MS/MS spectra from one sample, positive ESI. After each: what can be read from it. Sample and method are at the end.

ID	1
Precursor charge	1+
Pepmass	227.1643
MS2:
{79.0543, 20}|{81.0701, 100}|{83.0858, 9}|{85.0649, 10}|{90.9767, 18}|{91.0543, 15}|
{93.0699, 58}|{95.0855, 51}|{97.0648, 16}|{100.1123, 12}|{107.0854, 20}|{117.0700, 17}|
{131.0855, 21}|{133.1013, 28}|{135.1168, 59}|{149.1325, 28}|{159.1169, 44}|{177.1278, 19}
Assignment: Ion formula C13H23O3+; adduct and structure open. Confidence 1.00. Eluted at 4.3 min.
Peak formulas, by exact mass: m/z 79.0543 C6H7+ | m/z 81.0701 C6H9+ | m/z 83.0858 C6H11+ | m/z 85.0649 C5H9O+ | m/z 91.0543 C7H7+ | m/z 93.0699 C7H9+ | m/z 95.0855 C7H11+ | m/z 97.0648 C6H9O+ | m/z 107.0854 C8H11+ | m/z 117.0700 C9H9+ | m/z 131.0855 C10H11+ loss of C3H12O3 | m/z 133.1013 C10H13+ loss of C3H10O3 | m/z 135.1168 C10H15+ loss of C3H8O3 | m/z 149.1325 C11H17+ loss of C2H6O3 | m/z 159.1169 C12H15+ loss of CH8O3 | m/z 177.1278 C12H17O+ loss of CH6O2

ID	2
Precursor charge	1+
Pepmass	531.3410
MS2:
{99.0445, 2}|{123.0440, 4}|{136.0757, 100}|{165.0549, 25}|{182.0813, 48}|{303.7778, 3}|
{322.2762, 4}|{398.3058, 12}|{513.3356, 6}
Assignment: Likely formula C30H46N2O6 ([M+H]+, ion C30H47N2O6+). Class: Carboxylic acids and derivatives. Confidence 1.00. Eluted at 5.3 min.
Peak formulas, by exact mass: m/z 123.0440 C7H7O2+ | m/z 136.0757 C8H10NO+ | m/z 165.0549 C9H9O3+ | m/z 182.0813 C9H12NO3+ | m/z 398.3058 C26H40NO2+
Possible structures for C30H46N2O6 [M+H]+ (probability): CCCCCC=CCC=CCCCCCCCC(=O)NC(CO)C(=O)NC(Cc1ccc(O)cc1)C(=O)O (in silico) 13% | CCCCCC=CCC=CCCCCCCCC(=O)NC(Cc1ccc(O)cc1)C(=O)NC(CO)C(=O)O (in silico) 10% | something else 77%

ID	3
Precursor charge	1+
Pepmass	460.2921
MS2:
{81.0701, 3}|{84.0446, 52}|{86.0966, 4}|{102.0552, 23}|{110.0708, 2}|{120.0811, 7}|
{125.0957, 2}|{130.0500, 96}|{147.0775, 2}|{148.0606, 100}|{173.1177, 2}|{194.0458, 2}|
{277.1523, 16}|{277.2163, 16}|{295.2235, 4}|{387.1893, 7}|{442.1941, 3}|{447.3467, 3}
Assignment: Likely formula C23H41NO8 ([M+H]+, ion C23H42NO8+). Class: Carboxylic acids and derivatives. Confidence 0.92. Eluted at 3.4 min.
Peak formulas, by exact mass: m/z 84.0446 C4H6NO+ | m/z 102.0552 C4H8NO2+ | m/z 120.0811 C8H10N+ | m/z 130.0500 C5H8NO3+ | m/z 148.0606 C5H10NO4+ | m/z 277.2163 C18H29O2+

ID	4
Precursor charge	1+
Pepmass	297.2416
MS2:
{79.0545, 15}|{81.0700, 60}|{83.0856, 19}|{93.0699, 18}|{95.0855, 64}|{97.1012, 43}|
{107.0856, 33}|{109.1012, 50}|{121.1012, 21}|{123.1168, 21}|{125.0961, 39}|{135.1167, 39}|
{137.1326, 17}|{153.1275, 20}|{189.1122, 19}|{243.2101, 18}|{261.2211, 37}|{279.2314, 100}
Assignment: Ion formula C18H33O3+; adduct and structure open. Confidence 1.00. Eluted at 5.4 min.
Peak formulas, by exact mass: m/z 79.0545 C6H7+ | m/z 81.0700 C6H9+ | m/z 83.0856 C6H11+ | m/z 93.0699 C7H9+ | m/z 95.0855 C7H11+ | m/z 97.1012 C7H13+ | m/z 107.0856 C8H11+ | m/z 109.1012 C8H13+ | m/z 121.1012 C9H13+ | m/z 123.1168 C9H15+ | m/z 125.0961 C8H13O+ | m/z 135.1167 C10H15+ | m/z 137.1326 C10H17+ | m/z 153.1275 C10H17O+ | m/z 243.2101 C18H27+ loss of 3 H2O | m/z 261.2211 C18H29O+ loss of 2 H2O | m/z 279.2314 C18H31O2+ loss of H2O

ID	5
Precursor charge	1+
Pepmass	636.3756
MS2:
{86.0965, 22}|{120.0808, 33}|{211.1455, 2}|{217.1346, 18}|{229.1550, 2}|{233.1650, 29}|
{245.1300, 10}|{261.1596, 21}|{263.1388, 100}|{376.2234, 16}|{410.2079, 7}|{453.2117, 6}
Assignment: Likely formula C35H49N5O6 ([M+H]+, ion C35H50N5O6+). Confidence 0.98. Eluted at 3.6 min.
Peak formulas, by exact mass: m/z 86.0965 C5H12N+ | m/z 120.0808 C8H10N+ | m/z 217.1346 C13H17N2O+ | m/z 233.1650 C14H21N2O+ | m/z 261.1596 C15H21N2O2+ | m/z 263.1388 C14H19N2O3+ | m/z 376.2234 C20H30N3O4+ | m/z 410.2079 C23H28N3O4+ | m/z 453.2117 C24H29N4O5+

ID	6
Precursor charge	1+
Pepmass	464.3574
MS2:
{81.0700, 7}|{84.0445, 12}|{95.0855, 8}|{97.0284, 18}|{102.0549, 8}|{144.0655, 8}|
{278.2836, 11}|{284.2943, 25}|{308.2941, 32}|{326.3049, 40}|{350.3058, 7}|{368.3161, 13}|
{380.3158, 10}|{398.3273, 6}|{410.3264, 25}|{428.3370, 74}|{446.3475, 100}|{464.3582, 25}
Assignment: Likely formula C24H49NO7 ([M+H]+, ion C24H50NO7+). Confidence 0.99. Eluted at 4.9 min.
Peak formulas, by exact mass: m/z 81.0700 C6H9+ | m/z 84.0445 C4H6NO+ | m/z 95.0855 C7H11+ | m/z 97.0284 C5H5O2+ | m/z 102.0549 C4H8NO2+ | m/z 144.0655 C6H10NO3+ | m/z 284.2943 C18H38NO+ | m/z 326.3049 C20H40NO2+ | m/z 350.3058 C22H40NO2+ | m/z 368.3161 C22H42NO3+ loss of C2H8O4 | m/z 380.3158 C23H42NO3+ loss of CH8O4 | m/z 398.3273 C23H44NO4+ loss of CH6O3 | m/z 410.3264 C24H44NO4+ loss of 3 H2O | m/z 428.3370 C24H46NO5+ loss of 2 H2O | m/z 446.3475 C24H48NO6+ loss of H2O | m/z 464.3582 C24H50NO7+ (precursor)

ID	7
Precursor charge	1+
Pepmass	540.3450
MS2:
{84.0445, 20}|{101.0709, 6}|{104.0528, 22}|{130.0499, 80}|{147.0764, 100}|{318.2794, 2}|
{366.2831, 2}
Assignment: Ion formula C28H50N3O5S+; adduct and structure open. Confidence 0.91. Eluted at 5.3 min.
Peak formulas, by exact mass: m/z 84.0445 C4H6NO+ | m/z 101.0709 C4H9N2O+ | m/z 104.0528 C4H10NS+ | m/z 130.0499 C5H8NO3+ | m/z 147.0764 C5H11N2O3+

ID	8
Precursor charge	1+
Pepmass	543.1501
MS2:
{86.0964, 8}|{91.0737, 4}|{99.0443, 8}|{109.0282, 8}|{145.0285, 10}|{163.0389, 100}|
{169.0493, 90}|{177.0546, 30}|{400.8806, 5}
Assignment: Ion formula C27H27O12+; adduct and structure open. Confidence 0.99. Eluted at 3.9 min.
Peak formulas, by exact mass: m/z 99.0443 C5H7O2+ | m/z 109.0282 C6H5O2+ | m/z 145.0285 C9H5O2+ | m/z 163.0389 C9H7O3+ | m/z 169.0493 C8H9O4+ | m/z 177.0546 C10H9O3+

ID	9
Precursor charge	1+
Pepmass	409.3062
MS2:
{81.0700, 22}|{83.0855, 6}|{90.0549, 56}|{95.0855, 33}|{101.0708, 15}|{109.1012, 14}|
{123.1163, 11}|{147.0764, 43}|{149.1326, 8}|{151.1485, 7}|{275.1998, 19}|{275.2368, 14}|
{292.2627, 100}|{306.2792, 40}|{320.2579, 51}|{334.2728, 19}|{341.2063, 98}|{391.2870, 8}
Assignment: Likely formula C23H40N2O4 ([M+H]+, ion C23H41N2O4+). Class: Carboxylic acids and derivatives. Confidence 0.93. Eluted at 5.4 min.
Peak formulas, by exact mass: m/z 81.0700 C6H9+ | m/z 83.0855 C6H11+ | m/z 90.0549 C3H8NO2+ | m/z 95.0855 C7H11+ | m/z 101.0708 C4H9N2O+ | m/z 109.1012 C8H13+ | m/z 123.1163 C9H15+ | m/z 147.0764 C5H11N2O3+ | m/z 149.1326 C11H17+ | m/z 151.1485 C11H19+ | m/z 275.1998 C18H27O2+ | m/z 275.2368 C19H31O+ | m/z 292.2627 C19H34NO+ | m/z 306.2792 C20H36NO+ | m/z 320.2579 C20H34NO2+ loss of C3H7NO2 | m/z 334.2728 C21H36NO2+ loss of C2H5NO2

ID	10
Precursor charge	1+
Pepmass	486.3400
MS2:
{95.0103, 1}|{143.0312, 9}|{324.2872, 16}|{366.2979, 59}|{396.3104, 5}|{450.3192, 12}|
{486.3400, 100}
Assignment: Likely formula C24H49NO7 ([M+Na]+, ion C24H49NNaO7+). Confidence 0.96. Eluted at 4.9 min.
Peak formulas, by exact mass: m/z 143.0312 C4H8NaO4+ | m/z 324.2872 C18H39NNaO2+ | m/z 366.2979 C20H41NNaO3+ | m/z 486.3400 C24H49NNaO7+ (precursor)

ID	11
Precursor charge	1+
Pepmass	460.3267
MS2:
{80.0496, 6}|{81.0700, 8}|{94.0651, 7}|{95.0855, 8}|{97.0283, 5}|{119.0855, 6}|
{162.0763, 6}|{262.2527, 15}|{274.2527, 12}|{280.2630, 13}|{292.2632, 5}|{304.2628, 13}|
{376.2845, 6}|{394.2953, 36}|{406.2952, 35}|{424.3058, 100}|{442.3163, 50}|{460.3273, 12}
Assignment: Likely formula C24H45NO7 ([M+H]+, ion C24H46NO7+). Confidence 0.70. Eluted at 4.7 min.
Peak formulas, by exact mass: m/z 80.0496 C5H6N+ | m/z 81.0700 C6H9+ | m/z 94.0651 C6H8N+ | m/z 95.0855 C7H11+ | m/z 97.0283 C5H5O2+ | m/z 119.0855 C9H11+ | m/z 162.0763 C6H12NO4+ | m/z 262.2527 C18H32N+ | m/z 280.2630 C18H34NO+ | m/z 292.2632 C19H34NO+ | m/z 376.2845 C23H38NO3+ loss of CH8O4 | m/z 394.2953 C23H40NO4+ loss of CH6O3 | m/z 406.2952 C24H40NO4+ loss of 3 H2O | m/z 424.3058 C24H42NO5+ loss of 2 H2O | m/z 442.3163 C24H44NO6+ loss of H2O | m/z 460.3273 C24H46NO7+ (precursor)

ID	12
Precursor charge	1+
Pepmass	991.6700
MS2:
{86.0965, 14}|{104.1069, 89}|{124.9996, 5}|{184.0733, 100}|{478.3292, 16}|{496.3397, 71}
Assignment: Ion formula C48H101N2O14P2+; adduct and structure open. Confidence 0.98. Eluted at 5.2 min.
Peak formulas, by exact mass: m/z 86.0965 C5H12N+ | m/z 104.1069 C5H14NO+ | m/z 124.9996 C2H6O4P+ | m/z 184.0733 C5H15NO4P+

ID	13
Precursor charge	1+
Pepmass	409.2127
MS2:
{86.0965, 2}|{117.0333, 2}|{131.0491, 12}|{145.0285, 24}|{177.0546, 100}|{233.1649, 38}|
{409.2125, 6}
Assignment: Likely formula C24H28N2O4 ([M+H]+, ion C24H29N2O4+). Class: Cinnamic acids and derivatives. Confidence 0.99. Eluted at 3.9 min.
Peak formulas, by exact mass: m/z 131.0491 C9H7O+ | m/z 145.0285 C9H5O2+ | m/z 177.0546 C10H9O3+ | m/z 233.1649 C14H21N2O+ | m/z 409.2125 C24H29N2O4+ (precursor)
Possible structures for C24H28N2O4 [M+H]+ (probability): COc1cc(C=CC(=O)NCCCCCNC(=O)C=Cc2ccccc2)ccc1O (in silico) 17% | COc1cc(C=CC(=O)N(CCCCCN)C(=O)C=Cc2ccccc2)ccc1O (in silico) 4% | something else 79%

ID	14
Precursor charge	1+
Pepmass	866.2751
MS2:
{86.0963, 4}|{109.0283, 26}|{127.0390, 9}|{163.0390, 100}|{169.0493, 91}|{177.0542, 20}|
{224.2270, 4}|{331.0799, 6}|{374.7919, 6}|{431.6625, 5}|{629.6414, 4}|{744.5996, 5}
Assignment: Likely formula C39H44O21 ([M+NH4]+, ion C39H48NO21+). Class: Carboxylic acids and derivatives. Confidence 0.97. Eluted at 3.9 min.
Peak formulas, by exact mass: m/z 109.0283 C6H5O2+ | m/z 127.0390 C6H7O3+ | m/z 163.0390 C9H7O3+ | m/z 169.0493 C8H9O4+ | m/z 177.0542 C10H9O3+ | m/z 331.0799 C17H15O7+
Possible structures for C39H44O21 [M+NH4]+ (probability): COc1cc(C=CC(=O)OC2C(O)C(COC(=O)C=Cc3ccc(O)c(O)c3)OC2(COC(C)=O)OC2OC(COC(C)=O)C(OC(C)=O)C(O)C2OC(C)=O)ccc1O (in silico) 9% | COc1cc(C=CC(=O)OCC2OC(COC(C)=O)(OC3OC(COC(C)=O)C(OC(C)=O)C(O)C3OC(C)=O)C(OC(=O)C=Cc3ccc(O)c(O)c3)C2O)ccc1O (in silico) 4% | something else 87%

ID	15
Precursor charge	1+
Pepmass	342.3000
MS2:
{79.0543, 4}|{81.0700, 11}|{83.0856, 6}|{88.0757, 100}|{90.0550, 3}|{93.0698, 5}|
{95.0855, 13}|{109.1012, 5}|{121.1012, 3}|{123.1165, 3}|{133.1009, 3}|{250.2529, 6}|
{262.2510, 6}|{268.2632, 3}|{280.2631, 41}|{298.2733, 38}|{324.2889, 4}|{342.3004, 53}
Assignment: Ion formula C20H40NO3+; adduct and structure open. Confidence 0.97. Eluted at 5.0 min.
Peak formulas, by exact mass: m/z 79.0543 C6H7+ | m/z 81.0700 C6H9+ | m/z 83.0856 C6H11+ | m/z 88.0757 C4H10NO+ | m/z 93.0698 C7H9+ | m/z 95.0855 C7H11+ | m/z 109.1012 C8H13+ | m/z 250.2529 C17H32N+ loss of C3H8O3 | m/z 280.2631 C18H34NO+ loss of C2H6O2 | m/z 298.2733 C18H36NO2+ loss of C2H4O | m/z 342.3004 C20H40NO3+ (precursor)

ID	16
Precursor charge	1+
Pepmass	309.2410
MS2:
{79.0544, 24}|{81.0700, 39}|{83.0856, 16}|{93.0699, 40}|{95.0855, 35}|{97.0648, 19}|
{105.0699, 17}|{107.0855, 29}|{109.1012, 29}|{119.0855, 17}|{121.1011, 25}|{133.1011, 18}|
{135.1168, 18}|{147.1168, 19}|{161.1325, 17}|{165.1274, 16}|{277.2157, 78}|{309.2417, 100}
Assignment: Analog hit: FA 18:3;O | [M+H]+ | delta +14.0157 | +CH2. (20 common, 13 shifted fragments) Formula C19H32O3, [M+H]+. The scaffold is a hypothesis. Eluted at 5.3 min.
Peak formulas, by exact mass: m/z 79.0544 C6H7+ | m/z 81.0700 C6H9+ | m/z 83.0856 C6H11+ | m/z 93.0699 C7H9+ | m/z 95.0855 C7H11+ | m/z 97.0648 C6H9O+ | m/z 105.0699 C8H9+ | m/z 107.0855 C8H11+ | m/z 109.1012 C8H13+ | m/z 119.0855 C9H11+ | m/z 121.1011 C9H13+ | m/z 133.1011 C10H13+ | m/z 135.1168 C10H15+ | m/z 147.1168 C11H15+ | m/z 161.1325 C12H17+ | m/z 165.1274 C11H17O+ | m/z 277.2157 C18H29O2+ loss of CH4O | m/z 309.2417 C19H33O3+ (precursor)

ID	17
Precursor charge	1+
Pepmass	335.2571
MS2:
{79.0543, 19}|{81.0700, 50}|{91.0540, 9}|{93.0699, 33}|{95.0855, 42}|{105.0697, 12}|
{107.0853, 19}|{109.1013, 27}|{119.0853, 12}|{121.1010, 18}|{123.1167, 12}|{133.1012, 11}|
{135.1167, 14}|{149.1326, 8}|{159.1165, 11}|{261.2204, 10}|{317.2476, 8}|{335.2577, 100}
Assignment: Ion formula C21H35O3+; adduct and structure open. Confidence 1.00. Eluted at 5.1 min.
Peak formulas, by exact mass: m/z 79.0543 C6H7+ | m/z 81.0700 C6H9+ | m/z 91.0540 C7H7+ | m/z 93.0699 C7H9+ | m/z 95.0855 C7H11+ | m/z 105.0697 C8H9+ | m/z 107.0853 C8H11+ | m/z 109.1013 C8H13+ | m/z 119.0853 C9H11+ | m/z 121.1010 C9H13+ | m/z 123.1167 C9H15+ | m/z 133.1012 C10H13+ | m/z 135.1167 C10H15+ | m/z 149.1326 C11H17+ | m/z 159.1165 C12H15+ | m/z 261.2204 C18H29O+ loss of C3H6O2 | m/z 317.2476 C21H33O2+ loss of H2O | m/z 335.2577 C21H35O3+ (precursor)

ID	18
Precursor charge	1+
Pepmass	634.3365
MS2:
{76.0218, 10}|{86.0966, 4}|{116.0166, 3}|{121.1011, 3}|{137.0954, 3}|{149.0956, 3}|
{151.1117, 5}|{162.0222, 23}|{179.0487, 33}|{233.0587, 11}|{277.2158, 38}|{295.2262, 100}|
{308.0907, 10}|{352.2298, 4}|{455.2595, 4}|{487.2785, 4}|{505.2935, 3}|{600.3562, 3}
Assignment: Likely formula C29H51N3O10S ([M+H]+, ion C29H52N3O10S+). Class: Carboxylic acids and derivatives. Confidence 0.95. Eluted at 3.9 min.
Peak formulas, by exact mass: m/z 76.0218 C2H6NS+ | m/z 151.1117 C10H15O+ | m/z 162.0222 C5H8NO3S+ | m/z 277.2158 C18H29O2+ | m/z 295.2262 C18H31O3+ | m/z 352.2298 C20H34NO2S+ | m/z 487.2785 C27H39N2O6+
Possible structures for C29H51N3O10S [M+H]+ (probability): CCCCCC(O)C(CC(=O)CCCCCCCCC(=O)OC)SCC(NC(=O)CCC(N)C(=O)O)C(=O)NCC(=O)O (in silico) 12% | CCCCCC(=O)CC(SCC(NC(=O)CCC(N)C(=O)O)C(=O)NCC(=O)O)C(O)CCCCCCCCC(=O)OC (in silico) 4% | something else 84%

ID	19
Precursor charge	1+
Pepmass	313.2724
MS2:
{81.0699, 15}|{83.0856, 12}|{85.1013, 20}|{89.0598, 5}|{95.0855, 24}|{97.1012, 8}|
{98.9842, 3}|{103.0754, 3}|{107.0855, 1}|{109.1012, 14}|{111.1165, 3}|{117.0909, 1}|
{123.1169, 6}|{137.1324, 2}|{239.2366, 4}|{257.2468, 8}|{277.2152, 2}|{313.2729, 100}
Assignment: Ion formula C19H37O3+; adduct and structure open. Possibly formed in the source. Confidence 1.00. Eluted at 5.2 min.
Peak formulas, by exact mass: m/z 81.0699 C6H9+ | m/z 83.0856 C6H11+ | m/z 85.1013 C6H13+ | m/z 95.0855 C7H11+ | m/z 97.1012 C7H13+ | m/z 103.0754 C5H11O2+ | m/z 107.0855 C8H11+ | m/z 109.1012 C8H13+ | m/z 111.1165 C8H15+ | m/z 123.1169 C9H15+ | m/z 137.1324 C10H17+ | m/z 239.2366 C16H31O+ loss of C3H6O2 | m/z 257.2468 C16H33O2+ loss of C3H4O | m/z 313.2729 C19H37O3+ (precursor)

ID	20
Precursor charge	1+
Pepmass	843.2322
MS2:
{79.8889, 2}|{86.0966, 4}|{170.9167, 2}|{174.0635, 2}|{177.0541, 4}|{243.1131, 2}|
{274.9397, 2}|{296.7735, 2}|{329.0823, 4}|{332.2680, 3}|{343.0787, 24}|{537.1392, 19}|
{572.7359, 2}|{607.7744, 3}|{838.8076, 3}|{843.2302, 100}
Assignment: No annotation. Eluted at 3.7 min.

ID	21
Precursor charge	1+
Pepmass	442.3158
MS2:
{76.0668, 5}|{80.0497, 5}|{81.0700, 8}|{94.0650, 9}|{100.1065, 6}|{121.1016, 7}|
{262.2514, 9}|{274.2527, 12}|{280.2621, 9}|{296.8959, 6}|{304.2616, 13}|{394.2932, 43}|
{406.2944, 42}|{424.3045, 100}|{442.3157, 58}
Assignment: Ion formula C24H44NO6+; adduct and structure open. Confidence 0.97. Eluted at 4.6 min.
Peak formulas, by exact mass: m/z 80.0497 C5H6N+ | m/z 81.0700 C6H9+ | m/z 94.0650 C6H8N+ | m/z 121.1016 C9H13+ | m/z 262.2514 C18H32N+ | m/z 274.2527 C19H32N+ | m/z 280.2621 C18H34NO+ | m/z 394.2932 C23H40NO4+ loss of CH4O2 | m/z 406.2944 C24H40NO4+ loss of 2 H2O | m/z 424.3045 C24H42NO5+ loss of H2O | m/z 442.3157 C24H44NO6+ (precursor)

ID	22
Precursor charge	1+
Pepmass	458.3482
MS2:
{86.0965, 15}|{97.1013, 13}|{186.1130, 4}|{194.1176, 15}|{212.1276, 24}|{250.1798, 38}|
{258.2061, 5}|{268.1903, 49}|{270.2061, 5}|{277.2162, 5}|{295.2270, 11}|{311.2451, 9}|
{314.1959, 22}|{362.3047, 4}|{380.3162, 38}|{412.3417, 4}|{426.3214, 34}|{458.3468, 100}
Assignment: Level 4: C25H47NO6 | [M+H]+. Eluted at 4.5 min.
Peak formulas, by exact mass: m/z 86.0965 C5H12N+ | m/z 97.1013 C7H13+ | m/z 186.1130 C9H16NO3+ | m/z 194.1176 C11H16NO2+ | m/z 212.1276 C11H18NO3+ | m/z 250.1798 C15H24NO2+ | m/z 258.2061 C14H28NO3+ | m/z 268.1903 C15H26NO3+ | m/z 270.2061 C15H28NO3+ | m/z 295.2270 C18H31O3+ | m/z 314.1959 C16H28NO5+ | m/z 362.3047 C23H40NO2+ loss of C2H8O4 | m/z 380.3162 C23H42NO3+ loss of C2H6O3 | m/z 412.3417 C24H46NO4+ loss of CH2O2 | m/z 426.3214 C24H44NO5+ loss of CH4O | m/z 458.3468 C25H48NO6+ (precursor)

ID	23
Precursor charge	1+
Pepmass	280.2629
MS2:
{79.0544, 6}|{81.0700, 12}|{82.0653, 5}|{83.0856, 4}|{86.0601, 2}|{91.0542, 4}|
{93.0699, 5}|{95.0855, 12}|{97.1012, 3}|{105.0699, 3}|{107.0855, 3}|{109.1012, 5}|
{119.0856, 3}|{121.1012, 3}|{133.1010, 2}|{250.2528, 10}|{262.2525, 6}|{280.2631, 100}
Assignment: Ion formula C18H34NO+; adduct and structure open. Confidence 0.98. Eluted at 4.8 min.
Peak formulas, by exact mass: m/z 79.0544 C6H7+ | m/z 81.0700 C6H9+ | m/z 82.0653 C5H8N+ | m/z 83.0856 C6H11+ | m/z 86.0601 C4H8NO+ | m/z 91.0542 C7H7+ | m/z 93.0699 C7H9+ | m/z 95.0855 C7H11+ | m/z 97.1012 C7H13+ | m/z 105.0699 C8H9+ | m/z 107.0855 C8H11+ | m/z 109.1012 C8H13+ | m/z 119.0856 C9H11+ | m/z 121.1012 C9H13+ | m/z 133.1010 C10H13+ | m/z 250.2528 C17H32N+ loss of CH2O | m/z 262.2525 C18H32N+ loss of H2O | m/z 280.2631 C18H34NO+ (precursor)

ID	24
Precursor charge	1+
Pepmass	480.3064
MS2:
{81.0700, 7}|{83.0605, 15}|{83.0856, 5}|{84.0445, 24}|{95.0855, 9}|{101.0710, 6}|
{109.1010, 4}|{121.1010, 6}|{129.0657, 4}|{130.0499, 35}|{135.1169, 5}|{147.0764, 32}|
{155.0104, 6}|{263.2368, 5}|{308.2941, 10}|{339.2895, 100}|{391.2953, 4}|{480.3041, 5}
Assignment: Fragments are those of a lysophosphatidylethanolamine. Mass fits LPE 18:1, C23H46NO7P, as [M+H]+. The chain is known only by its carbons and double bonds. Eluted at 5.2 min.
Peak formulas, by exact mass: m/z 81.0700 C6H9+ | m/z 83.0856 C6H11+ | m/z 84.0445 C4H6NO+ | m/z 95.0855 C7H11+ | m/z 109.1010 C8H13+ | m/z 121.1010 C9H13+ | m/z 130.0499 C5H8NO3+ | m/z 135.1169 C10H15+ | m/z 155.0104 C3H8O5P+ | m/z 263.2368 C18H31O+ | m/z 308.2941 C20H38NO+ | m/z 339.2895 C21H39O3+ | m/z 391.2953 C21H44O4P+ loss of C2H3NO3 | m/z 480.3041 C23H47NO7P+ (precursor)

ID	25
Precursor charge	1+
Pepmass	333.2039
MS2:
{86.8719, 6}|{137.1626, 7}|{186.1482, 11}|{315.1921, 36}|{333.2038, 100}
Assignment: Ion formula C18H30NaO4+; adduct and structure open. Another ion of the same compound would help confirm this. Confidence 0.94. Eluted at 4.1 min.
Peak formulas, by exact mass: m/z 315.1921 C18H28NaO3+ loss of H2O | m/z 333.2038 C18H30NaO4+ (precursor)

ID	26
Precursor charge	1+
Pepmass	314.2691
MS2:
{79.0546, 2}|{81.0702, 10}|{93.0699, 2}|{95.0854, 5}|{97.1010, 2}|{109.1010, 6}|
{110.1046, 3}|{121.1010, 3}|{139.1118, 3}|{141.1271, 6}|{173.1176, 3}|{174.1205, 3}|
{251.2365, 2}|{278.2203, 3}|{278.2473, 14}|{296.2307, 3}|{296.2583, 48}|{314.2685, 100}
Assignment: Ion formula C18H36NO3+; adduct and structure open. Confidence 0.99. Eluted at 4.1 min.
Peak formulas, by exact mass: m/z 79.0546 C6H7+ | m/z 81.0702 C6H9+ | m/z 93.0699 C7H9+ | m/z 95.0854 C7H11+ | m/z 109.1010 C8H13+ | m/z 121.1010 C9H13+ | m/z 139.1118 C9H15O+ | m/z 141.1271 C9H17O+ | m/z 173.1176 C9H17O3+ | m/z 278.2473 C18H32NO+ loss of 2 H2O | m/z 296.2583 C18H34NO2+ loss of H2O | m/z 314.2685 C18H36NO3+ (precursor)

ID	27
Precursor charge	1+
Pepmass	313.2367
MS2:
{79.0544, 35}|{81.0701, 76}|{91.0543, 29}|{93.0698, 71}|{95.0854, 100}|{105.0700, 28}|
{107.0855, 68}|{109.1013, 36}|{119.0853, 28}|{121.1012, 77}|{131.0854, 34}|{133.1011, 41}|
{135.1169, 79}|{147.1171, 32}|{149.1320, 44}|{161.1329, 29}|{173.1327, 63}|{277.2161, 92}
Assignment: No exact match. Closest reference: 8-hydroxy-8-(3-octyloxiran-2-yl)octanoic acid, CCCCCCCCC1OC1C(O)CCCCCCC(=O)O ([M+H]+ 315.2530), shifted by -2.0157 (-H2). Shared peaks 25, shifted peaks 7. Likely C18H32O4, observed as [M+H]+. The formula is firmer than the structure. Eluted at 4.6 min.
Peak formulas, by exact mass: m/z 79.0544 C6H7+ | m/z 81.0701 C6H9+ | m/z 91.0543 C7H7+ | m/z 93.0698 C7H9+ | m/z 95.0854 C7H11+ | m/z 105.0700 C8H9+ | m/z 107.0855 C8H11+ | m/z 109.1013 C8H13+ | m/z 119.0853 C9H11+ | m/z 121.1012 C9H13+ | m/z 131.0854 C10H11+ | m/z 133.1011 C10H13+ | m/z 135.1169 C10H15+ | m/z 147.1171 C11H15+ | m/z 149.1320 C11H17+ | m/z 161.1329 C12H17+ | m/z 277.2161 C18H29O2+ loss of 2 H2O

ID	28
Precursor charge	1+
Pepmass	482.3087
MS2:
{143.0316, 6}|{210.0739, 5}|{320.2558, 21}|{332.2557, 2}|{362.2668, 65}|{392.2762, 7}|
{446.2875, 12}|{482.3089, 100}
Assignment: Ion formula C24H45NNaO7+; adduct and structure open. Another ion of the same compound would help confirm this. Confidence 0.94. Eluted at 4.6 min.
Peak formulas, by exact mass: m/z 143.0316 C4H8NaO4+ | m/z 210.0739 C8H13NNaO4+ | m/z 320.2558 C18H35NNaO2+ | m/z 362.2668 C20H37NNaO3+ | m/z 392.2762 C21H39NNaO4+ loss of C3H6O3 | m/z 482.3089 C24H45NNaO7+ (precursor)

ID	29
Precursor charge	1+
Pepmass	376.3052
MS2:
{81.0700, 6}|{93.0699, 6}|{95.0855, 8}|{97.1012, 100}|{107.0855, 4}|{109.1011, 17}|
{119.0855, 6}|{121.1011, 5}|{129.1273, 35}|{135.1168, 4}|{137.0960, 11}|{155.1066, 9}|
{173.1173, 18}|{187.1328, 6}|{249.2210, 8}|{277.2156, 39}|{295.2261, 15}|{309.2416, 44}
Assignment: Likely formula C20H38O5 ([M+NH4]+, ion C20H42NO5+). Confidence 0.99. Eluted at 5.3 min.
Peak formulas, by exact mass: m/z 81.0700 C6H9+ | m/z 93.0699 C7H9+ | m/z 95.0855 C7H11+ | m/z 97.1012 C7H13+ | m/z 107.0855 C8H11+ | m/z 109.1011 C8H13+ | m/z 119.0855 C9H11+ | m/z 121.1011 C9H13+ | m/z 129.1273 C8H17O+ | m/z 135.1168 C10H15+ | m/z 137.0960 C9H13O+ | m/z 155.1066 C9H15O2+ | m/z 173.1173 C9H17O3+ | m/z 187.1328 C10H19O3+ | m/z 249.2210 C17H29O+ | m/z 277.2156 C18H29O2+ loss of C2H13NO3 | m/z 295.2261 C18H31O3+ loss of C2H11NO2 | m/z 309.2416 C19H33O3+ loss of CH9NO2

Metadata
Organism: Zea mays, Bacillus subtilis
MS platform: Q-Exactive
Preparation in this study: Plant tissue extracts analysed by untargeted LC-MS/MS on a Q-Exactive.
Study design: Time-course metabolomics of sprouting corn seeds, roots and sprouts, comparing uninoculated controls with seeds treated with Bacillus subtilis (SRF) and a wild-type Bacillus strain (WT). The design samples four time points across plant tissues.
Material: seed
Time: time point T2
Project: Corn Time Laps II
Keywords: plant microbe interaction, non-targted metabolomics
